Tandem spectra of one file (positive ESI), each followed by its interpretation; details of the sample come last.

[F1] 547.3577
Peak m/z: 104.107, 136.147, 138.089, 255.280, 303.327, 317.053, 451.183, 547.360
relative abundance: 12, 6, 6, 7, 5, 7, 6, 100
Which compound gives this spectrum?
No annotation. RT = 7.9 min

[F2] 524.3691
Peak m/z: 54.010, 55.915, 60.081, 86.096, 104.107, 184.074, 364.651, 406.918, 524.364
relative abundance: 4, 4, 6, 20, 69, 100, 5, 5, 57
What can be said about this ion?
LPC 18:0, C26H54NO7P, [M+H]+; lysophosphatidylcholine by its class-specific fragments. Branching and the place of the chain on the backbone are not determined. RT = 7.9 min.
Peak formulas, by exact mass: m/z 60.081 C3H10N+ | m/z 86.096 C5H12N+ | m/z 104.107 C5H14NO+ | m/z 184.074 C5H15NO4P+

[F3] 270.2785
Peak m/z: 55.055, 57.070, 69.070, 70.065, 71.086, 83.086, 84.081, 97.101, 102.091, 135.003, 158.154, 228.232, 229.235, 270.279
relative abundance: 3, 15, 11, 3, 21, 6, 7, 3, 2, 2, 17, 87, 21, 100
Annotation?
Ion C17H36NO+, likely [M+H]+ of C17H35NO; structure open. RT = 7.9 min.
Peak formulas, by exact mass: m/z 57.070 C4H9+ | m/z 69.070 C5H9+ | m/z 71.086 C5H11+ | m/z 83.086 C6H11+ | m/z 84.081 C5H10N+ | m/z 158.154 C9H20NO+ | m/z 228.232 C14H30NO+ loss of C3H6 | m/z 270.279 C17H36NO+ (precursor)

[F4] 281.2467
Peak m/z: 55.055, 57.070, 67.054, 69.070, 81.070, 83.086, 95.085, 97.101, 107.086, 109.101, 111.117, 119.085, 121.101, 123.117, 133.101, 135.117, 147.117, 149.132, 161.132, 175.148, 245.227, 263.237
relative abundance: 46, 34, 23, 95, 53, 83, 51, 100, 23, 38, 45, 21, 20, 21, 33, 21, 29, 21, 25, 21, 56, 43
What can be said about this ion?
Ion formula C18H33O2+; adduct and structure open. Likely class: Fatty Acyls. RT = 7.9 min.
Peak formulas, by exact mass: m/z 55.055 C4H7+ | m/z 57.070 C4H9+ | m/z 67.054 C5H7+ | m/z 69.070 C5H9+ | m/z 81.070 C6H9+ | m/z 83.086 C6H11+ | m/z 95.085 C7H11+ | m/z 97.101 C7H13+ | m/z 107.086 C8H11+ | m/z 109.101 C8H13+ | m/z 111.117 C8H15+ | m/z 119.085 C9H11+ | m/z 121.101 C9H13+ | m/z 123.117 C9H15+ | m/z 133.101 C10H13+ | m/z 135.117 C10H15+ | m/z 147.117 C11H15+ | m/z 149.132 C11H17+ | m/z 245.227 C18H29+ loss of 2 H2O | m/z 263.237 C18H31O+ loss of H2O

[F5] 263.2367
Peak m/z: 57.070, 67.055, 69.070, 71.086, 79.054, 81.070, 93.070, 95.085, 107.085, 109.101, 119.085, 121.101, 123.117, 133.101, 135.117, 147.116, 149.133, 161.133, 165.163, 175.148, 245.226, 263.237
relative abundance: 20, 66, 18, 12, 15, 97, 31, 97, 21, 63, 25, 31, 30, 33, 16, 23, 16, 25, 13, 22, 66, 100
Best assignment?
Ion formula C18H31O+; adduct and structure open. Likely class: Fatty Acyls. RT = 7.9 min.
Peak formulas, by exact mass: m/z 57.070 C4H9+ | m/z 67.055 C5H7+ | m/z 69.070 C5H9+ | m/z 71.086 C5H11+ | m/z 79.054 C6H7+ | m/z 81.070 C6H9+ | m/z 93.070 C7H9+ | m/z 95.085 C7H11+ | m/z 107.085 C8H11+ | m/z 109.101 C8H13+ | m/z 119.085 C9H11+ | m/z 121.101 C9H13+ | m/z 123.117 C9H15+ | m/z 133.101 C10H13+ | m/z 135.117 C10H15+ | m/z 147.116 C11H15+ | m/z 149.133 C11H17+ | m/z 161.133 C12H17+ | m/z 165.163 C12H21+ loss of C6H10O | m/z 175.148 C13H19+ loss of C5H12O | m/z 245.226 C18H29+ loss of H2O | m/z 263.237 C18H31O+ (precursor)

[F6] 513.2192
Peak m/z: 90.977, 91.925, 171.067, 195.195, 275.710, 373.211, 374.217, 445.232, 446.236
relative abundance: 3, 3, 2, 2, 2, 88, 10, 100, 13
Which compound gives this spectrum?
Unknown. RT = 8.0 min

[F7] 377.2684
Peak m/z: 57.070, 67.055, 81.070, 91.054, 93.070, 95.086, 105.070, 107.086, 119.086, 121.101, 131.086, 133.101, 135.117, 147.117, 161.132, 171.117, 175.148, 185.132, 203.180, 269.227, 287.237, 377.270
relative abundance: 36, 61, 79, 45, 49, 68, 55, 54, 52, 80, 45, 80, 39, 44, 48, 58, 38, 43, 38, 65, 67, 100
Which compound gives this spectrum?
Ion formula C23H37O4+; adduct and structure open. Likely class: Fatty Acyls. RT = 8.1 min.
Peak formulas, by exact mass: m/z 57.070 C4H9+ | m/z 67.055 C5H7+ | m/z 81.070 C6H9+ | m/z 91.054 C7H7+ | m/z 93.070 C7H9+ | m/z 95.086 C7H11+ | m/z 105.070 C8H9+ | m/z 107.086 C8H11+ | m/z 119.086 C9H11+ | m/z 121.101 C9H13+ | m/z 131.086 C10H11+ | m/z 133.101 C10H13+ | m/z 135.117 C10H15+ | m/z 147.117 C11H15+ | m/z 161.132 C12H17+ | m/z 171.117 C13H15+ | m/z 175.148 C13H19+ | m/z 185.132 C14H17+ | m/z 203.180 C15H23+ | m/z 269.227 C20H29+ | m/z 287.237 C20H31O+ loss of C3H6O3 | m/z 377.270 C23H37O4+ (precursor)

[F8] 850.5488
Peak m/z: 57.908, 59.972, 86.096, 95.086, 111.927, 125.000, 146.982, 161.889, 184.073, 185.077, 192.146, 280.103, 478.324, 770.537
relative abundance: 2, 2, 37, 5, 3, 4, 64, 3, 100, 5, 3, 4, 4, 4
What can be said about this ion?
No confident match or formula. RT = 8.1 min

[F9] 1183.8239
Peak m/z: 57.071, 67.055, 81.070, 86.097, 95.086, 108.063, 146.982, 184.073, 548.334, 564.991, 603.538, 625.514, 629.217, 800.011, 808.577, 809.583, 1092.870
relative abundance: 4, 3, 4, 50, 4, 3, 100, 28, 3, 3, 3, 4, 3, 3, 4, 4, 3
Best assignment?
Unassigned. RT = 8.2 min

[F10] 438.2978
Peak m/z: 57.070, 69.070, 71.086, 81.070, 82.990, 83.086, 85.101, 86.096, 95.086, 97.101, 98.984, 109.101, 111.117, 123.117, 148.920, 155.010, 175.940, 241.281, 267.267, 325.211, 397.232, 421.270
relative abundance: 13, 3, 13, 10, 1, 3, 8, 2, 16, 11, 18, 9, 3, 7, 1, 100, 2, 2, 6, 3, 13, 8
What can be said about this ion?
Ion formula C21H45NO6P+; adduct and structure open. RT = 8.2 min.
Peak formulas, by exact mass: m/z 57.070 C4H9+ | m/z 71.086 C5H11+ | m/z 81.070 C6H9+ | m/z 85.101 C6H13+ | m/z 95.086 C7H11+ | m/z 97.101 C7H13+ | m/z 98.984 H4O4P+ | m/z 109.101 C8H13+ | m/z 123.117 C9H15+ | m/z 155.010 C3H8O5P+ | m/z 267.267 C18H35O+ | m/z 421.270 C21H42O6P+ loss of NH3
Candidates for C21H41O6P [M+NH4]+, with the chance of each: CPA(18:0/0:0), CCCCCCCCCCCCCCCCCC(=O)OCC1COP(=O)(O)O1: 0.45 | CCCCCCCC=CCCCCCCCCC1OCC(COP(=O)(O)O)O1: 0.03 | none of these: 0.52

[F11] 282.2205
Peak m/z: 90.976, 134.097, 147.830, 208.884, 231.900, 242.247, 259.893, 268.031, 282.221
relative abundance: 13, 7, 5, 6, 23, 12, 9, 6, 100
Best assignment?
Unassigned. RT = 8.2 min

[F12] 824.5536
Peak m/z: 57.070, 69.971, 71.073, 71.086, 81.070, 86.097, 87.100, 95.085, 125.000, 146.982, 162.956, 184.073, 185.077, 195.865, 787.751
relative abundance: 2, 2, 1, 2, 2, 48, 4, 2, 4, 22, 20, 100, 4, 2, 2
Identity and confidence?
Unassigned. RT = 8.2 min

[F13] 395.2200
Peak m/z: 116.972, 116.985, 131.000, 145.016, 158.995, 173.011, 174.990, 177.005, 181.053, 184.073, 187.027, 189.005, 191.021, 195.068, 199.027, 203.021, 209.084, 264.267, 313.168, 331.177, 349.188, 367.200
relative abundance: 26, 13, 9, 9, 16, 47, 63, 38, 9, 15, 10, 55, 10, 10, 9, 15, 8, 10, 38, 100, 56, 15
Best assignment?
Unknown. RT = 8.3 min

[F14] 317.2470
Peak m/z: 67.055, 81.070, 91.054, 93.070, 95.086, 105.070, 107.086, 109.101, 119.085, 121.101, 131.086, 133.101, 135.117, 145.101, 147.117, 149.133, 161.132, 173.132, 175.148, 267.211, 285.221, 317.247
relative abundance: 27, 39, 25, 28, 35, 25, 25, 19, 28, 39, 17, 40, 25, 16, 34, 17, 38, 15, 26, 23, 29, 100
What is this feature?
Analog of FA 20:5 ethyl ester; mass difference -14.0157, -CH2. Ion C21H33O2+, neutral C21H32O2. Reads as one CH2 fewer (demethylated form or lower homolog). RT = 8.4 min.
Peak formulas, by exact mass: m/z 67.055 C5H7+ | m/z 81.070 C6H9+ | m/z 91.054 C7H7+ | m/z 93.070 C7H9+ | m/z 95.086 C7H11+ | m/z 105.070 C8H9+ | m/z 107.086 C8H11+ | m/z 109.101 C8H13+ | m/z 119.085 C9H11+ | m/z 121.101 C9H13+ | m/z 131.086 C10H11+ | m/z 133.101 C10H13+ | m/z 135.117 C10H15+ | m/z 145.101 C11H13+ | m/z 147.117 C11H15+ | m/z 149.133 C11H17+ | m/z 161.132 C12H17+ | m/z 173.132 C13H17+ | m/z 175.148 C13H19+ | m/z 267.211 C20H27+ loss of CH6O2 | m/z 285.221 C20H29O+ loss of CH4O | m/z 317.247 C21H33O2+ (precursor)

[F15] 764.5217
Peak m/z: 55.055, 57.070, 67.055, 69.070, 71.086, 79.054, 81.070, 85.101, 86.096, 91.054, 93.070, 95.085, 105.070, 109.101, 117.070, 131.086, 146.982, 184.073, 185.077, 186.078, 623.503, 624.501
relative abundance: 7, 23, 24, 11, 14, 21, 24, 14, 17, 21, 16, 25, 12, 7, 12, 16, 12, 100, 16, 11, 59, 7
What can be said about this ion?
Ion formula C43H75NO8P+; adduct and structure open. Likely class: Glycerophospholipids. RT = 8.5 min.
Peak formulas, by exact mass: m/z 55.055 C4H7+ | m/z 57.070 C4H9+ | m/z 67.055 C5H7+ | m/z 69.070 C5H9+ | m/z 71.086 C5H11+ | m/z 79.054 C6H7+ | m/z 81.070 C6H9+ | m/z 85.101 C6H13+ | m/z 86.096 C5H12N+ | m/z 91.054 C7H7+ | m/z 93.070 C7H9+ | m/z 95.085 C7H11+ | m/z 105.070 C8H9+ | m/z 109.101 C8H13+ | m/z 117.070 C9H9+ | m/z 131.086 C10H11+ | m/z 184.073 C5H15NO4P+ | m/z 623.503 C41H67O4+ | m/z 624.501 C40H66NO4+

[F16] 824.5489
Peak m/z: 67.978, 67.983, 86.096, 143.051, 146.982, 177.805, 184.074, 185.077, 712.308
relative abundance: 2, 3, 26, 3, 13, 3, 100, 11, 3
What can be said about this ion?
Not annotated. RT = 8.7 min

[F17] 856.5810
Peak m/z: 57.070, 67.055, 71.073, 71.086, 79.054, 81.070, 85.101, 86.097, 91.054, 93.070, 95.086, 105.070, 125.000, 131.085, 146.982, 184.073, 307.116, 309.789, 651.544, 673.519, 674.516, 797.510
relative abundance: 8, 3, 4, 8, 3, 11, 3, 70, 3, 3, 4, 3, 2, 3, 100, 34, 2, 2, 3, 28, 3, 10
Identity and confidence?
Lipid PC 40:6 (C48H84NO8P, [M+Na]+); chains and positions are not fixed. RT = 8.9 min.
Peak formulas, by exact mass: m/z 57.070 C4H9+ | m/z 71.086 C5H11+ | m/z 81.070 C6H9+ | m/z 86.097 C5H12N+ | m/z 146.982 C2H5NaO4P+ | m/z 797.510 C45H75NaO8P+ loss of C3H9N

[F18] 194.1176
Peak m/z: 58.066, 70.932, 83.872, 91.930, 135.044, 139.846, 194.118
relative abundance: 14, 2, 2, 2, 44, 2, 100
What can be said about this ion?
Ion C11H16NO2+, likely [M+H]+ of C11H15NO2; structure open. RT = 8.9 min.
Peak formulas, by exact mass: m/z 58.066 C3H8N+ | m/z 135.044 C8H7O2+ loss of C3H9N | m/z 194.118 C11H16NO2+ (precursor)
Candidates for C11H15NO2 [M+H]+, with the chance of each: 1,3-Benzodioxolylbutanamine, CCC(N)Cc1ccc2c(c1)OCO2: 0.13 | 3-[[ethyl(methyl)amino]methyl]benzoic acid, CCN(C)Cc1cccc(C(=O)O)c1: 0.05 | CNC(C)Cc1cccc(C(=O)O)c1 (in silico): 0.04 | none of these: 0.78

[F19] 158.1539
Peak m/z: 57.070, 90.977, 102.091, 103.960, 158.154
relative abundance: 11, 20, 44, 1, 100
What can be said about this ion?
Ion C9H20NO+, likely [M+H]+ of C9H19NO; structure open. RT = 9.1 min.
Peak formulas, by exact mass: m/z 57.070 C4H9+ | m/z 102.091 C5H12NO+ loss of C4H8 | m/z 158.154 C9H20NO+ (precursor)
